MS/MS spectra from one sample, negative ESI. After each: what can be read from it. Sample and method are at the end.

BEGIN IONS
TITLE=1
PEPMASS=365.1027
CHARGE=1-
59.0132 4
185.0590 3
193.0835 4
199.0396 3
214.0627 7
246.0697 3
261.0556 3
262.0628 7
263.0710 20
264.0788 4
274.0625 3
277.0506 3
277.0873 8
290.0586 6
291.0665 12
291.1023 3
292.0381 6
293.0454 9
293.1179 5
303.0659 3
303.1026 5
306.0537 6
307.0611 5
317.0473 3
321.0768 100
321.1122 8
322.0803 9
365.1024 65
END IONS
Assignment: The ion is C21H17O6-. (p = 0.99). Energy setting: 27.5.
Fragment ions: 365.1024 = C21H17O6- precursor; 321.0768 = C19H13O5-; 307.0611 = C18H11O5-; 303.1026 = C20H15O3-; 293.0454 = C17H9O5-; 291.0665 = C18H11O4-; 277.0873 = C18H13O3-

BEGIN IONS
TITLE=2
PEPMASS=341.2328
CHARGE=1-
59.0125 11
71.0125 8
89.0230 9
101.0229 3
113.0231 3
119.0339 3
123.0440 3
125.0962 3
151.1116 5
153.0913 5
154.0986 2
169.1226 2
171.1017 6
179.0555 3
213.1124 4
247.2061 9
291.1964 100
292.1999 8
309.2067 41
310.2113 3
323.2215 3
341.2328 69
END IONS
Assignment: Ion C19H33O5-, likely [M-H]- of C19H34O5; structure open. (p = 0.99). Energy setting: 27.5.
Candidates for C19H34O5 [M-H]-, with the chance of each: 13-Hydroxy-9-methoxy-10-oxo-11-octadecenoic acid, CCCCCC(O)C=CC(=O)C(CCCCCCCC(=O)O)OC 0.19; 9-hydroxy-13-methoxy-12-oxooctadec-10-enoic acid, CCCCCC(OC)C(=O)C=CC(O)CCCCCCCC(=O)O 0.04; not listed 0.77
Fragment ions: 341.2328 = C19H33O5- precursor; 291.1964 = C18H27O3-

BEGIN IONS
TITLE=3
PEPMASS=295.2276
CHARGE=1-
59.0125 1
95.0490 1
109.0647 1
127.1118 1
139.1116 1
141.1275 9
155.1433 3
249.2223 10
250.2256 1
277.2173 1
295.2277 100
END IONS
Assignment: [M-H]- of FA 18:2;O, C18H32O3; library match, given at the level the spectrum supports. (fatty acid). Energy setting: 27.5.
Fragment ions: 295.2277 = C18H31O3- precursor; 277.2173 = C18H29O2-; 249.2223 = C17H29O-

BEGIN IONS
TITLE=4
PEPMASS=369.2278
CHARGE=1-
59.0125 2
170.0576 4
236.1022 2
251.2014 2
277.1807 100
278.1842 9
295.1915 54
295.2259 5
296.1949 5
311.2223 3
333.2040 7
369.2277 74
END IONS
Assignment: The ion is C20H33O6-. (p = 0.98). Energy setting: 27.5.
Fragment ions: 369.2277 = C20H33O6- precursor; 295.1915 = C17H27O4-; 277.1807 = C17H25O3-

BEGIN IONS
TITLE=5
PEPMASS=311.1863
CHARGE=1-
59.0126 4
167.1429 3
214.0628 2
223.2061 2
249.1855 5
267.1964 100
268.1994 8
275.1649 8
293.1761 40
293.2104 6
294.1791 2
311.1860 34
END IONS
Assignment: Ion C17H27O5-, likely [M-H]- of C17H28O5; structure open. (p = 0.98). Energy setting: 27.5.
Candidates for C17H28O5 [M-H]-, with the chance of each: 11-(2-hydroxy-3,4-dimethyl-5-oxofuran-2-yl)undecanoic acid, CC1=C(C)C(O)(CCCCCCCCCCC(=O)O)OC1=O 0.35; not listed 0.65
Fragment ions: 311.1860 = C17H27O5- precursor; 293.1761 = C17H25O4-; 267.1964 = C16H27O3-

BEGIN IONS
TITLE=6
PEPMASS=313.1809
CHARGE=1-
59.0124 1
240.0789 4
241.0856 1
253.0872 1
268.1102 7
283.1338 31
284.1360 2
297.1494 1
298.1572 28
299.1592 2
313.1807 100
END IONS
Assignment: Ion C20H25O3-, likely [M-H]- of C20H26O3; structure open. (p = 0.92). Energy setting: 27.5.
Fragment ions: 313.1807 = C20H25O3- precursor; 298.1572 = C19H22O3-•; 297.1494 = C19H21O3-; 283.1338 = C18H19O3-

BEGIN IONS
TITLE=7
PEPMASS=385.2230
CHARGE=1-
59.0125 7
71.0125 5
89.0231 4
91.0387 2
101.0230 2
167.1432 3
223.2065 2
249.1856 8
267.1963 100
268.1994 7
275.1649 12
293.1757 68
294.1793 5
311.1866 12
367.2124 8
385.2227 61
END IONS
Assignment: The ion is C20H33O7-. (p = 1.00). Energy setting: 27.5.
Fragment ions: 385.2227 = C20H33O7- precursor; 311.1866 = C17H27O5-; 293.1757 = C17H25O4-; 267.1963 = C16H27O3-

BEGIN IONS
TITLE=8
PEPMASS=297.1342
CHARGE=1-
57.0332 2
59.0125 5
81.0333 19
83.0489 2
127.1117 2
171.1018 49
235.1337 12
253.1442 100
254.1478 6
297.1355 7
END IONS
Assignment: Ion C15H21O6-, likely [M-H]- of C15H22O6; structure open. (p = 0.94). Energy setting: 27.5.
Fragment ions: 297.1355 = C15H21O6- precursor; 253.1442 = C14H21O4-; 235.1337 = C14H19O3-

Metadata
Species named by the depositors: Hydrangea macrophylla
MS platform: Q Exactive
Project: Reference metabolome of Hydrangea macrophylla, several tissues, redundant spectra removed
